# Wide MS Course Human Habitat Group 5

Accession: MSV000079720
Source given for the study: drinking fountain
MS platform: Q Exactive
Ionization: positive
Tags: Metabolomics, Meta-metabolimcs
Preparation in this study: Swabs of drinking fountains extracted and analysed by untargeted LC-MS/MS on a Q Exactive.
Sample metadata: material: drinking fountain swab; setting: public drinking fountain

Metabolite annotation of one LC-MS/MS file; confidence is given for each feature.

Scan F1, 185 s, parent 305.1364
strong (>30%): 305.1355 [C15H22NaO5+ (precursor)]
medium (5-30%): 99.0444 [C5H7O2+]
weak (<5%): 109.0650 [C7H9O+] 123.0805 144.0444 95.0859 [C7H11+] 135.0803 107.0858 [C8H11+] 95.0495 [C6H7O+] 81.0705 [C6H9+] 149.0959 289.1841 161.0960 [C11H13O+] 287.1686
Identity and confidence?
Ion formula C15H22NaO5+; adduct and structure open. Another ion of the same compound would help confirm this.

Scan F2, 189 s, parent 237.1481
strong (>30%): 237.1474 [C14H21O3+ (precursor)] 139.0753 [C8H11O2+ loss of C6H10O] 219.1375 [C14H19O2+ loss of H2O] 151.0753 [C9H11O2+ loss of C5H10O] 109.0650 [C7H9O+] 193.0835
medium (5-30%): 99.0808 [C6H11O+] 123.0805 95.0859 [C7H11+] 107.0858 [C8H11+] 93.0703 [C7H9+] 149.0961 95.0495 [C6H7O+] 99.0444 [C5H7O2+]
What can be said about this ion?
Ion formula C14H21O3+; adduct and structure open.

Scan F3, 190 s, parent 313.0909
strong (>30%): 151.0389 [C8H7O3+]
medium (5-30%): 152.0422 149.0596 [C9H9O2+] 169.0493 [C8H9O4+] 267.1705 125.0597 [C7H9O2+] 125.0962 85.0289 [C4H5O2+] 109.0650 [C7H9O+]
Identity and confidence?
Ion formula C14H17O8+; adduct and structure open.

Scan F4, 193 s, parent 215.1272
strong (>30%): 151.0752 [C9H11O2+ loss of C2H8O2] 123.0805
medium (5-30%): 105.0701 [C8H9+] 95.0859 [C7H11+] 152.0785 124.0838 197.1169 [C11H17O3+ loss of H2O] 133.0647 [C9H9O+ loss of C2H10O3] 81.0704 [C6H9+]
weak (<5%): 169.0858 [C9H13O3+ loss of C2H6O] 79.0547 [C6H7+]
Identity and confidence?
Ion C11H19O4+, likely [M+H]+ of C11H18O4; structure open.
Ranked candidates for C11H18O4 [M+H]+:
  COC(=O)CCC=CCCCC(=O)OC (in silico) 0.11
  dimethyl 2-(4-methylpent-4-enyl)propanedioate, C=C(C)CCCC(C(=O)OC)C(=O)OC 0.09
  dimethyl (Z)-3-methyloct-2-enedioate, COC(=O)C=C(C)CCCCC(=O)OC 0.04
  not listed 0.76

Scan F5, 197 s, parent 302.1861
strong (>30%): 258.1961 [C16H24N3+ loss of CO2]
medium (5-30%): 188.1180 [C11H14N3+] 259.1993 95.0607 [C5H7N2+] 302.1856 [C17H24N3O2+ (precursor)] 137.0596 [C8H9O2+] 176.1182 [C10H14N3+] 176.1426 [C12H18N+] 164.1432 [C11H18N+] 94.0655 [C6H8N+] 107.0494 [C7H7O+]
Which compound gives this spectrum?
Formula C17H23N3O2 ([M+H]+), rings plus double bonds: 8. No structure assigned.

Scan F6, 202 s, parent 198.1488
strong (>30%): 198.1486 [C11H20NO2+ (precursor)] 86.0605 [C4H8NO+] 140.0466
medium (5-30%): 98.0603 [C5H8NO+] 95.0495 [C6H7O+] 95.0859 [C7H11+] 155.0700 123.0441 100.0760 [C5H10NO+ loss of C6H10O]
weak (<5%): 93.0702 [C7H9+] 87.0638 107.0858 [C8H11+ loss of C3H9NO2] 181.1219 [C11H17O2+ loss of NH3] 121.1011
Which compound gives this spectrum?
Ion formula C11H20NO2+; adduct and structure open.

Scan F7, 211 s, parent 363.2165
strong (>30%): 99.0444 [C5H7O2+] 165.0906 [C10H13O2+] 109.0651 [C7H9O+] 123.0805 347.1847 [C20H27O5+ loss of CH4] 125.0961 95.0859 [C7H11+] 149.0959 107.0859 [C8H11+] 183.1015 [C10H15O3+] 349.1996 [C20H29O5+ loss of CH2] 83.0497 [C5H7O+] 137.0959 [C9H13O+] 95.0496 [C6H7O+]
Best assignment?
Ion formula C21H31O5+; adduct and structure open.

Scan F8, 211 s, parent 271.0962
strong (>30%): 271.0960 [C16H15O4+ (precursor)] 211.0751 [C14H11O2+ loss of C2H4O2] 165.0698 [C13H9+] 183.0803 [C13H11O+ loss of C3H4O3]
medium (5-30%): 193.0671 221.0594 [C15H9O2+ loss of CH6O2] 95.0859 81.0704 [C6H9+] 153.0699 [C12H9+] 212.0834 [C14H12O2+•] 109.1015 91.0547 [C7H7+] 109.0650 [C7H9O+] 119.0493 [C8H7O+]
Identity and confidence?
Ion C16H15O4+, likely [M+H]+ of C16H14O4; structure open.
Ranked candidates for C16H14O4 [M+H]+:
  COc1cc(C=Cc2ccc(O)c(C=O)c2)ccc1O 0.12
  COc1cc(C=Cc2ccc(O)cc2)cc(C=O)c1O (in silico) 0.05
  not listed 0.83

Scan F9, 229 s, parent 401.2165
strong (>30%): 83.0861 [C6H11+] 125.0961 401.2167 [C20H33O8+ (precursor)] 97.1016 [C7H13+] 175.0964 [C8H15O4+] 189.1120 [C9H17O4+] 111.0807 [C7H11O+] 227.1275 [C12H19O4+] 213.1118 [C11H17O4+]
medium (5-30%): 157.0858 [C8H13O3+] 107.0858 [C8H11+] 383.2057 [C20H31O7+ loss of H2O] 171.1015 [C9H15O3+] 93.0703 [C7H9+]
Best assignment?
Tentative composition C20H33O8+.

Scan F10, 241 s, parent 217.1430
strong (>30%): 125.0962 97.1016 [C7H13+] 217.1430 [C11H21O4+ (precursor)] 107.0858 [C8H11+]
medium (5-30%): 135.0804 153.0908 83.0860 [C6H11+] 171.1378 [C10H19O2+ loss of CH2O2] 126.0994 93.0703 [C7H9+] 79.0548 [C6H7+] 98.1048 171.1015 [C9H15O3+ loss of C2H6O] 189.1118 [C9H17O4+ loss of C2H4]
What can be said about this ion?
Ion formula C11H21O4+; adduct and structure open.

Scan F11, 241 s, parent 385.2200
strong (>30%): 95.0860 [C7H11+] 125.0962 385.2213 [C20H33O7+ (precursor)] 97.1016 [C7H13+] 189.1120 [C9H17O4+]
medium (5-30%): 99.0444 [C5H7O2+] 107.0859 [C8H11+] 83.0861 [C6H11+] 109.1015 [C8H13+] 227.1273 [C12H19O4+] 137.0598 [C8H9O2+] 111.0807 [C7H11O+] 81.0705 [C6H9+] 93.0703 [C7H9+]
What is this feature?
Ion formula C20H33O7+; adduct and structure open. Another ion of the same compound would help confirm this.

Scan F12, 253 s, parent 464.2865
strong (>30%): 245.1378 [C12H21O5+] 241.1430 [C13H21O4+] 125.0961 259.1534 [C13H23O5+] 227.1273 [C12H19O4+] 429.2483 [C22H37O8+ loss of H2O + NH3] 189.1120 [C9H17O4+] 203.1306 [C13H17NO+•] 249.1096
medium (5-30%): 139.1116 [C9H15O+] 97.1016 [C7H13+] 411.2384 [C22H35O7+ loss of 2 H2O + NH3] 121.1013 107.0858 [C8H11+]
Annotation?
Ion formula C22H42NO9+; adduct and structure open. Class: Glycerolipids.

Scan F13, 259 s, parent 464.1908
strong (>30%): 149.0596 [C9H9O2+] 149.0233 [C8H5O3+]
medium (5-30%): 193.0857 [C11H13O3+] 89.0602 [C4H9O2+] 429.2480 241.1431 [C13H21O4+] 105.0338 [C7H5O+] 125.0961 150.0630 227.1272 [C12H19O4+] 107.0858 [C8H11+] 121.1012 245.1375 [C12H21O5+] 93.0702 [C7H9+]
Best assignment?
Ion C23H30NO9+, likely [M+NH4]+ of C23H26O9; structure open.

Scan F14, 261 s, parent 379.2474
strong (>30%): 209.1169 [C12H17O3+] 93.0703 [C7H9+] 107.0858 [C8H11+] 95.0859 [C7H11+] 125.0962 123.0805 121.1014 109.0650 [C7H9O+] 99.0444 [C5H7O2+] 379.2505 [C22H35O5+ (precursor)] 133.1013 149.0960 147.1167 [C11H15+] 81.0704 [C6H9+]
Best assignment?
Ion C22H35O5+, likely [M+H]+ of C22H34O5; structure open.

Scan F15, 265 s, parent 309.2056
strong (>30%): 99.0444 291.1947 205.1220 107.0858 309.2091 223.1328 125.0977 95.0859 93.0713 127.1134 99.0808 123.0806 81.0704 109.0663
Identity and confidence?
No annotation.

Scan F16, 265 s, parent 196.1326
strong (>30%): 196.1331 [C11H18NO2+ (precursor)] 150.1277 [C10H16N+ loss of CH2O2]
medium (5-30%): 94.0655 [C6H8N+] 82.0657 [C5H8N+] 151.1310 81.0704 [C6H9+] 95.0859 [C7H11+] 109.1015 [C8H13+ loss of C3H5NO2]
weak (<5%): 140.0705 [C7H10NO2+ loss of C4H8] 108.0811 [C7H10N+ loss of C4H8O2] 109.0651 [C7H9O+ loss of C4H9NO] 133.1011
Best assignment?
Ion formula C11H18NO2+; adduct and structure open.

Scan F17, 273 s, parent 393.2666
strong (>30%): 125.0962 393.2682 [C20H41O5S+ (precursor)] 99.0444 [C5H7O2+] 123.0806 107.0859 [C8H11+] 127.1119 [C8H15O+] 95.0860 [C7H11+] 109.0651 [C7H9O+] 93.0703 [C7H9+] 205.1222 [C13H17O2+] 163.1115 [C11H15O+] 149.0960 223.1324 189.1273 [C13H17O+]
Best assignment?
Best formula C20H40O5S as [M+H]+; not identified further.

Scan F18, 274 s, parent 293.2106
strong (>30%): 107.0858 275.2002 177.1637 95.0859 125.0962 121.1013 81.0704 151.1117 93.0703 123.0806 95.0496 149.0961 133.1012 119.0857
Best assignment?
No annotation.

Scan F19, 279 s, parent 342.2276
strong (>30%): 172.1330 [C9H18NO2+] 125.0962
medium (5-30%): 342.2269 [C18H32NO5+ (precursor)] 97.1015 [C7H13+] 163.0753 [C10H11O2+] 154.1225 [C9H16NO+] 189.1120 [C9H17O4+] 144.1382 [C8H18NO+] 107.0858 [C8H11+] 95.0860 [C7H11+] 83.0861 [C6H11+] 81.0704 [C6H9+] 324.2170 [C18H30NO4+ loss of H2O] 105.0338 [C7H5O+]
Annotation?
Tentative composition C18H32NO5+.

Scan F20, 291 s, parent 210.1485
strong (>30%): 210.1486 [C12H20NO2+ (precursor)] 164.1432 [C11H18N+ loss of CH2O2]
medium (5-30%): 149.0596 94.0655 [C6H8N+] 105.0338 [C7H5O+] 140.0704 [C7H10NO2+ loss of C5H10] 99.0444 [C5H7O2+] 133.1011 108.0811 [C7H10N+] 153.0909 165.1468 193.1221 [C12H17O2+ loss of NH3] 85.0652 [C5H9O+] 95.0859 [C7H11+]
Annotation?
Ion formula C12H20NO2+; adduct and structure open.

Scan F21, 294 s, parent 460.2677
strong (>30%): 119.0857 [C9H11+]
medium (5-30%): 135.0804 120.0889 107.0858 [C8H11+] 125.0962 415.2108 [C23H28N4NaO2+ loss of C2H7N]
What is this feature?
Ion C25H35N5NaO2+; neutral C25H35N5O2, RDBE 11; structure open.

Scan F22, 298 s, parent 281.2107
strong (>30%): 281.2103 [C17H29O3+ (precursor)] 263.2002 [C17H27O2+ loss of H2O] 95.0860 [C7H11+] 81.0704 [C6H9+] 109.1015 [C8H13+] 151.1117 [C10H15O+] 99.0808 [C6H11O+] 83.0861 [C6H11+] 97.1016 [C7H13+] 107.0858 [C8H11+] 93.0704 [C7H9+] 99.0445 [C5H7O2+]
medium (5-30%): 121.1013 137.0961 [C9H13O+]
Annotation?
Ion C17H29O3+, likely [M+H]+ of C17H28O3; structure open.

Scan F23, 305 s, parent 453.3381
strong (>30%): 453.3362 [C30H45O3+ (precursor)]
medium (5-30%): 435.3259 [C30H43O2+ loss of H2O] 109.1014 [C8H13+] 95.0860 [C7H11+] 107.0858 [C8H11+] 142.1226 81.0704 [C6H9+] 93.0703 [C7H9+] 119.0857 [C9H11+] 125.0962 135.1167 [C10H15+] 133.1012 436.3294 121.1013
What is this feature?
Ion formula C30H45O3+; adduct and structure open.

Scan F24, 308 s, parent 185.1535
strong (>30%): 157.1222 [C9H17O2+ loss of C2H4] 139.1117 [C9H15O+ loss of C2H6O] 185.1535 [C11H21O2+ (precursor)] 97.1016 [C7H13+ loss of C4H8O2] 93.0703 [C7H9+ loss of C4H12O2] 121.1013 83.0497 [C5H7O+] 81.0704 [C6H9+]
medium (5-30%): 97.0652 [C6H9O+ loss of C5H12O] 95.0859 [C7H11+ loss of C4H10O2] 79.0548 [C6H7+] 99.0808 [C6H11O+ loss of C5H10O] 158.1255 111.1171 [C8H15+ loss of C3H6O2]
What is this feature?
Ion formula C11H21O2+; adduct and structure open.

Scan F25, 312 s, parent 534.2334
strong (>30%): 149.0596 [C9H9O2+]
medium (5-30%): 193.0857 [C11H13O3+] 105.0337 [C7H5O+] 150.0629
weak (<5%): 113.0599 [C6H9O2+]
What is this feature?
Ion C27H36NO10+, likely [M+NH4]+ of C27H32O10; structure open.
Ranked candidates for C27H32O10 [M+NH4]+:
  O=C(CCCC(=O)OCCOCCOC(=O)c1ccccc1)OCCOCCOC(=O)c1ccccc1 (in silico) 0.20
  not listed 0.80

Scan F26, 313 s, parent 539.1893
strong (>30%): 539.1885 [C27H32NaO10+ (precursor)]
medium (5-30%): 125.0962 89.0602 [C4H9O2+] 95.0859 [C7H11+] 107.0858 [C8H11+] 227.1272 [C12H19O4+] 81.0704 [C6H9+] 93.0703 [C7H9+] 109.1014 [C8H13+] 97.1016 [C7H13+] 189.1142 133.0859
weak (<5%): 95.0495 [C6H7O+] 121.0648 [C8H9O+]
Annotation?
Ion C27H32NaO10+, likely [M+Na]+ of C27H32O10; structure open. Another ion of the same compound would help confirm this.

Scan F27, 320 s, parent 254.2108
strong (>30%): 254.2111 [C15H28NO2+ (precursor)] 95.0859 [C7H11+] 140.1069 [C8H14NO+] 236.2005 [C15H26NO+ loss of H2O]
medium (5-30%): 224.2006 [C14H26NO+ loss of CH2O] 111.0443 [C6H7O2+] 112.1123 [C7H14N+] 81.0704 [C6H9+] 130.1226 [C7H16NO+] 226.2164 [C14H28NO+ loss of CO] 83.0860 [C6H11+] 97.1015 [C7H13+] 107.0858 [C8H11+] 83.0496 [C5H7O+]
Identity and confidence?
Ion formula C15H28NO2+; adduct and structure open.

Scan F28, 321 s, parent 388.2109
strong (>30%): 163.0752 [C10H11O2+]
medium (5-30%): 105.0338 [C7H5O+] 164.0786 125.0960
weak (<5%): 81.0705 [C6H9+] 107.0859 [C8H11+] 95.0859 [C7H11+]
Best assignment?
Ion formula C22H30NO5+; adduct and structure open.

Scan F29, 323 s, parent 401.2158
strong (>30%): 187.0236 [C7H7O6+] 141.0182 [C6H5O4+] 169.0130 [C7H5O5+] 159.0287 [C6H7O5+]
medium (5-30%): 215.0184 [C8H7O7+] 123.0078 271.0804 [C12H15O7+] 243.0861 [C11H15O6+] 188.0269 225.0757 [C11H13O5+] 142.0215
weak (<5%): 170.0163 95.0859 [C7H11+] 97.0288 [C5H5O2+]
What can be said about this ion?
Ion C20H33O8+, likely [M+H]+ of C20H32O8; structure open.

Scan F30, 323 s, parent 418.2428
strong (>30%): 187.0236 [C7H7O6+] 141.0181 [C6H5O4+] 215.0183 [C8H7O7+] 169.0130 [C7H5O5+] 159.0286 [C6H7O5+] 271.0808
medium (5-30%): 123.0077 243.0859 [C11H15O6+] 188.0269 299.1483 [C15H23O6+] 225.0755 [C11H13O5+] 272.0841
weak (<5%): 216.0217 170.0162
Which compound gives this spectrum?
Ion C20H36NO8+, likely [M+NH4]+ of C20H32O8; structure open.
